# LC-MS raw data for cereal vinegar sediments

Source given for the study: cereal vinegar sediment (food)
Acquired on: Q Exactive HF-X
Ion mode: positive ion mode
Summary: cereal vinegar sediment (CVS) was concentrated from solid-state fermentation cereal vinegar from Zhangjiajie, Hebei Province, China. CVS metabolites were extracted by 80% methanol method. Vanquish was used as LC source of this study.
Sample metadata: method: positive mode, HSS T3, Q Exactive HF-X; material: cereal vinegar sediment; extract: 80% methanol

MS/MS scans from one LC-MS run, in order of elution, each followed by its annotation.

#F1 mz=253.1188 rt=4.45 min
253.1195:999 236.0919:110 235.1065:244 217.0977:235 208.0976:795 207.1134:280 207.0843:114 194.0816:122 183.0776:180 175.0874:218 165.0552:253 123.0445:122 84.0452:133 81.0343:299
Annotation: The ion is C12H17N2O4+.
Peak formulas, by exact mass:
- 81.0343 C5H5O+
- 84.0452 C4H6NO+
- 123.0445 C7H7O2+
- 165.0552 C9H9O3+ loss of C3H8N2O
- 175.0874 C10H11N2O+ loss of C2H6O3
- 183.0776 C8H11N2O3+ loss of C4H6O
- 194.0816 C10H12NO3+ loss of C2H5NO
- 207.1134 C11H15N2O2+ loss of CH2O2
- 208.0976 C11H14NO3+ loss of CH3NO
- 217.0977 C12H13N2O2+ loss of 2 H2O
- 236.0919 C12H14NO4+ loss of NH3
- 253.1195 C12H17N2O4+ (precursor)

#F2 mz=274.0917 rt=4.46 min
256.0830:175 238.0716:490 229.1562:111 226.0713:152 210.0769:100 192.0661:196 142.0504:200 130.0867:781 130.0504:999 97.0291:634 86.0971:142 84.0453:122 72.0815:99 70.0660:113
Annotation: The ion is C11H16NO7+.
Structure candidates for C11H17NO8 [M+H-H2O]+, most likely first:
- N-Fructosyl pyroglutamate, O=C(O)C1CCC(=O)N1CC1(O)OC(CO)C(O)C1O (12%)
- O=C(O)C1CCC(=O)N1CC1(O)OCC(O)C(O)C1O (7%)
- O=C(CN1C(=O)CCC1C(=O)O)C(O)C(O)C(O)CO (4%)
- not listed (77%)
Peak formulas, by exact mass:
- 70.0660 C4H8N+
- 72.0815 C4H10N+
- 84.0453 C4H6NO+
- 86.0971 C5H12N+
- 97.0291 C5H5O2+
- 130.0504 C5H8NO3+
- 130.0867 C6H12NO2+
- 142.0504 C6H8NO3+
- 192.0661 C10H10NO3+ loss of CH6O4
- 210.0769 C10H12NO4+ loss of CH2O2 + H2O
- 226.0713 C10H12NO5+ loss of CH4O2
- 238.0716 C11H12NO5+ loss of 2 H2O
- 256.0830 C11H14NO6+ loss of H2O

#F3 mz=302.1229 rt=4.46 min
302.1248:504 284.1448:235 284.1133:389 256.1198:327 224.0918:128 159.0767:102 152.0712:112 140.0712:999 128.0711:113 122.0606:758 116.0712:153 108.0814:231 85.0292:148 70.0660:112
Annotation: Ion C13H20NO7+, likely [M+H]+ of C13H19NO7; structure open.
Peak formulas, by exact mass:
- 70.0660 C4H8N+
- 85.0292 C4H5O2+
- 108.0814 C7H10N+
- 116.0712 C5H10NO2+
- 122.0606 C7H8NO+
- 128.0711 C6H10NO2+
- 140.0712 C7H10NO2+
- 152.0712 C8H10NO2+
- 256.1198 C12H18NO5+ loss of CH2O2
- 284.1133 C13H18NO6+ loss of H2O
- 302.1248 C13H20NO7+ (precursor)

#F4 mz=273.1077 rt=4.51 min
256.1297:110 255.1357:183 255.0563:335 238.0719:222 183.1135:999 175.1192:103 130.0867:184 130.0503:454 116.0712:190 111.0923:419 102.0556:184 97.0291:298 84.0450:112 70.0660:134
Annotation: The ion is C11H17N2O6+. Class: Carboxylic acids and derivatives.
Peak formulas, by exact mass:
- 70.0660 C4H8N+
- 84.0450 C4H6NO+
- 97.0291 C5H5O2+
- 102.0556 C4H8NO2+
- 111.0923 C6H11N2+
- 116.0712 C5H10NO2+
- 130.0503 C5H8NO3+
- 130.0867 C6H12NO2+
- 183.1135 C9H15N2O2+ loss of C2H2O4
- 238.0719 C11H12NO5+ loss of H2O + NH3

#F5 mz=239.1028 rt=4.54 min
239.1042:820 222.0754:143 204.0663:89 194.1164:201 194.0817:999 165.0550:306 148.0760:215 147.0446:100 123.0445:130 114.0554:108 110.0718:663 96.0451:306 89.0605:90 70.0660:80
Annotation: Ion C11H15N2O4+, likely [M+H]+ of C11H14N2O4; structure open. Class: Carboxylic acids and derivatives.
Peak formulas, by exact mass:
- 70.0660 C4H8N+
- 89.0605 C4H9O2+
- 96.0451 C5H6NO+
- 114.0554 C5H8NO2+
- 123.0445 C7H7O2+
- 147.0446 C9H7O2+ loss of C2H8N2O2
- 148.0760 C9H10NO+ loss of C2H5NO3
- 165.0550 C9H9O3+ loss of C2H6N2O
- 194.0817 C10H12NO3+ loss of CH3NO
- 204.0663 C11H10NO3+ loss of H2O + NH3
- 239.1042 C11H15N2O4+ (precursor)

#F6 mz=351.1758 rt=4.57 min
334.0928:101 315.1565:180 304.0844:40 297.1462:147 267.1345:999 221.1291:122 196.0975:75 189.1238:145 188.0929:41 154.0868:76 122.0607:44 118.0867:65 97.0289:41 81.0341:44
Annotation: Ion C14H27N2O8+, likely [M+H]+ of C14H26N2O8; structure open.
Peak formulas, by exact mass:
- 81.0341 C5H5O+
- 97.0289 C5H5O2+
- 118.0867 C5H12NO2+
- 122.0607 C7H8NO+
- 154.0868 C8H12NO2+
- 188.0929 C8H14NO4+
- 189.1238 C8H17N2O3+
- 221.1291 C12H17N2O2+
- 267.1345 C13H19N2O4+ loss of CH8O4
- 297.1462 C14H21N2O5+ loss of 3 H2O
- 315.1565 C14H23N2O6+ loss of 2 H2O

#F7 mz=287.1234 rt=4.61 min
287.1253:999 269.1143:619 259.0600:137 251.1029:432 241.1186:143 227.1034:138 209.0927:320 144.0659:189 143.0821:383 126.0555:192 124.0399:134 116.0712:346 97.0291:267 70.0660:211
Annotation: Tentative composition C12H19N2O6+. Another ion of the same compound would help confirm this.
Peak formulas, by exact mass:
- 70.0660 C4H8N+
- 97.0291 C5H5O2+
- 116.0712 C5H10NO2+
- 124.0399 C6H6NO2+
- 126.0555 C6H8NO2+
- 143.0821 C6H11N2O2+
- 144.0659 C6H10NO3+
- 209.0927 C10H13N2O3+ loss of C2H6O3
- 227.1034 C10H15N2O4+ loss of C2H4O2
- 241.1186 C11H17N2O4+ loss of CH2O2
- 251.1029 C12H15N2O4+ loss of 2 H2O
- 269.1143 C12H17N2O5+ loss of H2O
- 287.1253 C12H19N2O6+ (precursor)

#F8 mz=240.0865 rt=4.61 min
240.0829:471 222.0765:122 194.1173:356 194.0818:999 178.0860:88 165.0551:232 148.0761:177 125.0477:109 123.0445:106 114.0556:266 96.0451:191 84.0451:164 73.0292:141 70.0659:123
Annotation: Ion C11H14NO5+, likely [M+H]+ of C11H13NO5; structure open. Class: Carboxylic acids and derivatives.
Peak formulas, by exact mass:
- 70.0659 C4H8N+
- 73.0292 C3H5O2+
- 84.0451 C4H6NO+
- 96.0451 C5H6NO+
- 114.0556 C5H8NO2+
- 123.0445 C7H7O2+
- 125.0477 C6H7NO2+•
- 148.0761 C9H10NO+ loss of C2H4O4
- 165.0551 C9H9O3+ loss of C2H5NO2
- 194.0818 C10H12NO3+ loss of CH2O2
- 222.0765 C11H12NO4+ loss of H2O

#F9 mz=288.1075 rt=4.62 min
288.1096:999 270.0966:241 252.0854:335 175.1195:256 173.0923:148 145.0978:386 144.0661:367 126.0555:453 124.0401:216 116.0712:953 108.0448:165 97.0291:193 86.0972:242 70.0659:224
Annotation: The ion is C12H18NO7+. Another ion of the same compound would help confirm this.
Peak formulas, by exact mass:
- 70.0659 C4H8N+
- 86.0972 C5H12N+
- 97.0291 C5H5O2+
- 108.0448 C6H6NO+
- 116.0712 C5H10NO2+
- 124.0401 C6H6NO2+
- 126.0555 C6H8NO2+
- 144.0661 C6H10NO3+
- 288.1096 C12H18NO7+ (precursor)

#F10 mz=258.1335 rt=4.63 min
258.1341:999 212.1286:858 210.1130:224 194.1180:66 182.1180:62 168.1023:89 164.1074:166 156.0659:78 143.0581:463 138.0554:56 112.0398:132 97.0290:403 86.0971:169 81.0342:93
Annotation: The ion is C12H20NO5+.
Peak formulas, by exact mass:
- 81.0342 C5H5O+
- 86.0971 C5H12N+
- 97.0290 C5H5O2+
- 112.0398 C5H6NO2+
- 138.0554 C7H8NO2+
- 156.0659 C7H10NO3+
- 164.1074 C10H14NO+ loss of C2H6O4
- 168.1023 C9H14NO2+ loss of C3H6O3
- 182.1180 C10H16NO2+ loss of C2H4O3
- 194.1180 C11H16NO2+ loss of CH2O2 + H2O
- 210.1130 C11H16NO3+ loss of CH4O2
- 212.1286 C11H18NO3+ loss of CH2O2
- 258.1341 C12H20NO5+ (precursor)

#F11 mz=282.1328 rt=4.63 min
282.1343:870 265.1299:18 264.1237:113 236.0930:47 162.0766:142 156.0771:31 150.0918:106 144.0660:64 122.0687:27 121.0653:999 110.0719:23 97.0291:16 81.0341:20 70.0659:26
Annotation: The ion is C14H20NO5+.
Peak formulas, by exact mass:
- 121.0653 C8H9O+
- 144.0660 C6H10NO3+
- 150.0918 C9H12NO+
- 162.0766 C6H12NO4+
- 236.0930 C12H14NO4+ loss of C2H6O
- 264.1237 C14H18NO4+ loss of H2O
- 282.1343 C14H20NO5+ (precursor)

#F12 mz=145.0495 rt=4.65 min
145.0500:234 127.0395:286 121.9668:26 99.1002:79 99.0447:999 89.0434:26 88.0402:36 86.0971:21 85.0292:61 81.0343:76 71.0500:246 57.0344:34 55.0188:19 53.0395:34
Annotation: The ion is C6H9O4+. May be an in-source fragment.
Peak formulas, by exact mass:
- 71.0500 C4H7O+ loss of C2H2O3
- 81.0343 C5H5O+ loss of CH2O2 + H2O
- 85.0292 C4H5O2+ loss of C2H4O2
- 99.0447 C5H7O2+ loss of CH2O2
- 127.0395 C6H7O3+ loss of H2O
- 145.0500 C6H9O4+ (precursor)
